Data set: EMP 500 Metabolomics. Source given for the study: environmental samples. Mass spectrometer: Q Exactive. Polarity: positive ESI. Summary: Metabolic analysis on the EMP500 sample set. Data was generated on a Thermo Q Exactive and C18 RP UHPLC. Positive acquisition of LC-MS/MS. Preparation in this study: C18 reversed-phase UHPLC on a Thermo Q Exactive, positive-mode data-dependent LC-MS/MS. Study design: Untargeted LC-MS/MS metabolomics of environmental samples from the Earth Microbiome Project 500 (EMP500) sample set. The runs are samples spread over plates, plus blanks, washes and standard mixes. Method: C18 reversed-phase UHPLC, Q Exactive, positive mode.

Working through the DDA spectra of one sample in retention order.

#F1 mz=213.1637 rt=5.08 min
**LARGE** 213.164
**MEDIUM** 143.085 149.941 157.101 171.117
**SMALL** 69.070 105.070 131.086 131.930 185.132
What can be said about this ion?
Composition C16H21+; not identified further. Estimated probability 0.99.
Peak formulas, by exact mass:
  213.164 = C16H21+ precursor
  185.132 = C14H17+ (loss of C2H4)
  171.117 = C13H15+ (loss of C3H6)
  157.101 = C12H13+ (loss of C4H8)
  143.085 = C11H11+ (loss of C5H10)
  105.070 = C8H9+
  69.070 = C5H9+
Chance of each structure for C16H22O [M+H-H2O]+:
  1,1,4a-trimethyl-3,4,9,9a-tetrahydro-2H-fluoren-9-ol, CC1(C)CCCC2(C)c3ccccc3C(O)C12, p=8%
  1,4a-dimethyl-2,3,4,9,10,10a-hexahydrophenanthren-1-ol, CC1(O)CCCC2(C)c3ccccc3CCC12, p=6%
  2,4a-dimethyl-1,3,4,9,10,10a-hexahydrophenanthren-2-ol, CC1(O)CCC2(C)c3ccccc3CCC2C1, p=5%
  other, p=81%

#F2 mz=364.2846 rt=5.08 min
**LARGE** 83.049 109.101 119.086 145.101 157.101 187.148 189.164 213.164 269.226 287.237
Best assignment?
Ion C22H38NO3+, likely [M+NH4]+ of C22H34O3; structure open. Estimated probability 0.94.
Peak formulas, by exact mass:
  287.237 = C20H31O+ (loss of C2H7NO2)
  269.226 = C20H29+ (loss of C2H9NO3)
  189.164 = C14H21+
  187.148 = C14H19+
  157.101 = C12H13+
  119.086 = C9H11+
  109.101 = C8H13+
  83.049 = C5H7O+

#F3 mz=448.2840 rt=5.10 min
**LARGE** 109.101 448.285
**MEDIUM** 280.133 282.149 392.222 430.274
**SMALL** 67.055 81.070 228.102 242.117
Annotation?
Ion formula probably C29H38NO3+. Estimated probability 0.83.
Peak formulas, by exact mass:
  448.285 = C29H38NO3+ precursor
  430.274 = C29H36NO2+ (loss of H2O)
  392.222 = C25H30NO3+ (loss of C4H8)
  282.149 = C18H20NO2+
  280.133 = C18H18NO2+
  242.117 = C15H16NO2+
  228.102 = C14H14NO2+
  109.101 = C8H13+
  81.070 = C6H9+
  67.055 = C5H7+
